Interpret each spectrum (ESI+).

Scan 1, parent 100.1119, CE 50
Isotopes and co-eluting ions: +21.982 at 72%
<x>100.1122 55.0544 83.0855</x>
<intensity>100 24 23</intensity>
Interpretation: Composition C6H14N+; not identified further. Estimated probability 1.00. RT 2.4 min.
Fragment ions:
- m/z 55.0544 C4H7+ (C2H7N lost)
- m/z 83.0855 C6H11+ (NH3 lost)
- m/z 100.1122 C6H14N+ precursor

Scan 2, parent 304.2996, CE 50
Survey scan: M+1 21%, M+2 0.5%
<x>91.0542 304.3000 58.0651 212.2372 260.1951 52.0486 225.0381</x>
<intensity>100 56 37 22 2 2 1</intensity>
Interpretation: Composition C21H38N+; not identified further. Likely class: Benzene and substituted derivatives. Estimated probability 1.00. RT 2.4 min.
Fragment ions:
- m/z 58.0651 C3H8N+
- m/z 91.0542 C7H7+
- m/z 212.2372 C14H30N+ (C7H8 lost)
- m/z 304.3000 C21H38N+ precursor

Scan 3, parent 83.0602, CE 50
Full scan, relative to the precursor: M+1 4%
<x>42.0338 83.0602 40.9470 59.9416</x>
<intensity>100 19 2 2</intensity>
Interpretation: Composition C4H7N2+; not identified further. Estimated probability 1.00. RT 2.4 min.
Fragment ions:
- m/z 42.0338 C2H4N+ (C2H3N lost)
- m/z 83.0602 C4H7N2+ precursor

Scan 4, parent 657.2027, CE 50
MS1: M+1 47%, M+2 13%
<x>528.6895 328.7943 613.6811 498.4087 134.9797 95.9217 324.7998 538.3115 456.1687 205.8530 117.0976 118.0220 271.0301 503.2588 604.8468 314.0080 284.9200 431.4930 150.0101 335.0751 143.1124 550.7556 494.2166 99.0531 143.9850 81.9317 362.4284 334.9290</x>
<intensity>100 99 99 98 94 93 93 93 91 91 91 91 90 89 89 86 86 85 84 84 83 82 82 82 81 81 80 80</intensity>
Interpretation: Unassigned. RT 2.4 min.

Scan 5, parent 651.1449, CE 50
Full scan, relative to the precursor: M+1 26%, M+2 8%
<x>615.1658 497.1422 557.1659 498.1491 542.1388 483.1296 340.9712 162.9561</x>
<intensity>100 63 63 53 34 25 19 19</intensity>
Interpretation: Unassigned. RT 2.4 min.

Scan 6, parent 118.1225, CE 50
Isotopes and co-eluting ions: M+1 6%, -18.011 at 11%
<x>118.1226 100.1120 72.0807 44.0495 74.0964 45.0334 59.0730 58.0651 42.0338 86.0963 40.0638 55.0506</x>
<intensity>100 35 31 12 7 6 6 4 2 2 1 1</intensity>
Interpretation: [M+H]+ of N,N-Diethylethanolamine (C6H15NO); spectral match. CCN(CC)CCO. Compound class: Organonitrogen compounds. RT 2.4 min.
Fragment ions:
- m/z 44.0495 C2H6N+ (C4H10O lost)
- m/z 45.0334 C2H5O+ (C4H11N lost)
- m/z 72.0807 C4H10N+ (C2H6O lost)
- m/z 74.0964 C4H12N+ (C2H4O lost)
- m/z 100.1120 C6H14N+ (H2O lost)
- m/z 118.1226 C6H16NO+ precursor

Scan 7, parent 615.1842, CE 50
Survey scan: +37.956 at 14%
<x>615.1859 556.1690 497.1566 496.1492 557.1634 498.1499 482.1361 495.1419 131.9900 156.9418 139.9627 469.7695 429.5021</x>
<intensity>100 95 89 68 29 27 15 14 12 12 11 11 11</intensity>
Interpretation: No annotation. RT 2.4 min.

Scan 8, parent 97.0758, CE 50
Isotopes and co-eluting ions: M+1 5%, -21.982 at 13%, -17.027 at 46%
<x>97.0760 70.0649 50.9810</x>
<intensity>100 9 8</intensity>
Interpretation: Composition C5H9N2+; not identified further. Estimated probability 1.00. RT 2.4 min.
Fragment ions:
- m/z 70.0649 C4H8N+ (HCN lost)
- m/z 97.0760 C5H9N2+ precursor

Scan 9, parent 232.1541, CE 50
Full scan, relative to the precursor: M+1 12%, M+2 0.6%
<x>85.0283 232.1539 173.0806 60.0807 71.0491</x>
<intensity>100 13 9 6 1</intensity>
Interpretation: Composition C11H22NO4+; not identified further. Likely class: Fatty Acyls. Estimated probability 1.00. RT 2.4 min.
Fragment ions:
- m/z 60.0807 C3H10N+
- m/z 85.0283 C4H5O2+
- m/z 173.0806 C8H13O4+ (C3H9N lost)
- m/z 232.1539 C11H22NO4+ precursor

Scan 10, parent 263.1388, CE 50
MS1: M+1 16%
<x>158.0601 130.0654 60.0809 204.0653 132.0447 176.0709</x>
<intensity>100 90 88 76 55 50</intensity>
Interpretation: Composition C14H19N2O3+; not identified further. Estimated probability 1.00. RT 2.4 min.
Fragment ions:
- m/z 60.0809 C3H10N+
- m/z 130.0654 C9H8N+
- m/z 132.0447 C8H6NO+
- m/z 158.0601 C10H8NO+
- m/z 176.0709 C10H10NO2+ (C4H9NO lost)
- m/z 204.0653 C11H10NO3+ (C3H9N lost)

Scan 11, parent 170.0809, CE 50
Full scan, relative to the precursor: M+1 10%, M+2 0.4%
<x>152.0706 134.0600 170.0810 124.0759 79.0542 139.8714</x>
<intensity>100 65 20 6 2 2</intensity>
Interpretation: pyridoxine, Cc1ncc(CO)c(CO)c1O; C8H11NO3, [M+H]+. No standard was run. Likely class: Pyridines and derivatives. Estimated probability 0.90. RT 2.5 min.
Fragment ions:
- m/z 124.0759 C7H10NO+ (CH2O2 lost)
- m/z 134.0600 C8H8NO+ (2 H2O lost)
- m/z 152.0706 C8H10NO2+ (H2O lost)
- m/z 170.0810 C8H12NO3+ precursor
Possible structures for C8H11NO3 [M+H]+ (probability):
- pyridoxine, Cc1ncc(CO)c(CO)c1O (90%)
- not listed (10%)

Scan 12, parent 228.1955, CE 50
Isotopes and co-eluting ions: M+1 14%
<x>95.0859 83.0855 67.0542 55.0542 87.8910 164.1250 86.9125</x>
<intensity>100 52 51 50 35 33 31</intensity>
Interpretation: Composition C13H26NO2+; not identified further. Estimated probability 1.00. RT 2.5 min.
Fragment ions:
- m/z 55.0542 C4H7+
- m/z 67.0542 C5H7+
- m/z 83.0855 C6H11+
- m/z 95.0859 C7H11+

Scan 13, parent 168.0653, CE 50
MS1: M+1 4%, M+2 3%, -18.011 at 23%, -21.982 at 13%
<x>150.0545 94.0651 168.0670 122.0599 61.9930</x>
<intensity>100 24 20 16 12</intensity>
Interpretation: C8H10NO3+; most likely C8H9NO3 as [M+H]+. No structure assigned. Likely class: Pyridines and derivatives. Estimated probability 0.99. RT 2.5 min.
Fragment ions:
- m/z 94.0651 C6H8N+ (C2H2O3 lost)
- m/z 122.0599 C7H8NO+ (CH2O2 lost)
- m/z 150.0545 C8H8NO2+ (H2O lost)
- m/z 168.0670 C8H10NO3+ precursor
Possible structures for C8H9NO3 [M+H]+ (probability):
- Pyridoxal, Cc1ncc(CO)c(C=O)c1O (15%)
- not listed (85%)

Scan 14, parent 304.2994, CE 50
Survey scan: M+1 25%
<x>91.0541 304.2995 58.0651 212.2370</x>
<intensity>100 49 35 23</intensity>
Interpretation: Benzododecinium, CCCCCCCCCCCC[N+](C)(C)Cc1ccccc1 or a close isomer (C21H38N, [M]+). Likely class: Benzene and substituted derivatives. Estimated probability 0.97. RT 2.5 min.
Fragment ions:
- m/z 58.0651 C3H8N+
- m/z 91.0541 C7H7+
- m/z 212.2370 C14H30N+ (C7H8 lost)
- m/z 304.2995 C21H38N+ precursor
Possible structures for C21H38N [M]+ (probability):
- Benzododecinium, CCCCCCCCCCCC[N+](C)(C)Cc1ccccc1 (97%)
- not listed (3%)

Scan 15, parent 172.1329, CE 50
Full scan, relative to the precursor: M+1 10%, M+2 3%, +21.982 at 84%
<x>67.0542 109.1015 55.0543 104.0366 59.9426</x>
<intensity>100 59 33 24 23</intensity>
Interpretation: Composition C9H18NO2+; not identified further. Estimated probability 1.00. RT 2.5 min.
Fragment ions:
- m/z 55.0543 C4H7+
- m/z 67.0542 C5H7+
- m/z 109.1015 C8H13+ (CH5NO2 lost)

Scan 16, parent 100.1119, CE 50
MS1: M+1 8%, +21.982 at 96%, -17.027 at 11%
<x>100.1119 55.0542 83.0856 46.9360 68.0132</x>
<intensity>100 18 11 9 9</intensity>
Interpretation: Composition C6H14N+; not identified further. Likely class: Organonitrogen compounds. Estimated probability 1.00. RT 2.5 min.
Fragment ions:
- m/z 55.0542 C4H7+ (C2H7N lost)
- m/z 83.0856 C6H11+ (NH3 lost)
- m/z 100.1119 C6H14N+ precursor

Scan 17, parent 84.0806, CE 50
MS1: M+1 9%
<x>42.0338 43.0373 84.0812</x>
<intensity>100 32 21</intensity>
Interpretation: Composition C5H10N+; not identified further. Possibly formed in the source. Estimated probability 0.98. RT 2.5 min.
Fragment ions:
- m/z 42.0338 C2H4N+ (C3H6 lost)
- m/z 84.0812 C5H10N+ precursor

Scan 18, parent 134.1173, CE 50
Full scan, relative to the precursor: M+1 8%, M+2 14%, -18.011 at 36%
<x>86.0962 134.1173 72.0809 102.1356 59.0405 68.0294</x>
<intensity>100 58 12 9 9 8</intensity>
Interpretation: Composition C6H16NO2+; not identified further. Estimated probability 1.00. RT 2.5 min.
Fragment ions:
- m/z 72.0809 C4H10N+ (C2H6O2 lost)
- m/z 86.0962 C5H12N+ (CH4O2 lost)
- m/z 134.1173 C6H16NO2+ precursor

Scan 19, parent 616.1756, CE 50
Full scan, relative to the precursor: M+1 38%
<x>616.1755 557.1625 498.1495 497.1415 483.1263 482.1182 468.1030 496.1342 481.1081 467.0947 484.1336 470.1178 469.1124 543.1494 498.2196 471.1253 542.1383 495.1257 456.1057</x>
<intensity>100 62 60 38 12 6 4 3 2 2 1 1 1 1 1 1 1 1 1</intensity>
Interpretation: Unknown. RT 2.5 min.

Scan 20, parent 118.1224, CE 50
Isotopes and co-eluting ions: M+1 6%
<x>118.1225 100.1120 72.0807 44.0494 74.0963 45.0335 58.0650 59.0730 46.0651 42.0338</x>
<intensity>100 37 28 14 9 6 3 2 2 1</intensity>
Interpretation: C6H15NO, seen as [M+H]+. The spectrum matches N,N-Diethylethanolamine, CCN(CC)CCO (MSI level 2). (Organic nitrogen compounds > Organonitrogen compounds). RT 2.5 min.
Fragment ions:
- m/z 44.0494 C2H6N+ (C4H10O lost)
- m/z 45.0335 C2H5O+ (C4H11N lost)
- m/z 72.0807 C4H10N+ (C2H6O lost)
- m/z 74.0963 C4H12N+ (C2H4O lost)
- m/z 100.1120 C6H14N+ (H2O lost)
- m/z 118.1225 C6H16NO+ precursor

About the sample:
Species: Homo sapiens (uninfected)
Acquired on: Thermo Orbitrap Exploris 240
Health: uninfected
Material: red blood cells
Time: 12 h
Dose: 41 µM
Sample: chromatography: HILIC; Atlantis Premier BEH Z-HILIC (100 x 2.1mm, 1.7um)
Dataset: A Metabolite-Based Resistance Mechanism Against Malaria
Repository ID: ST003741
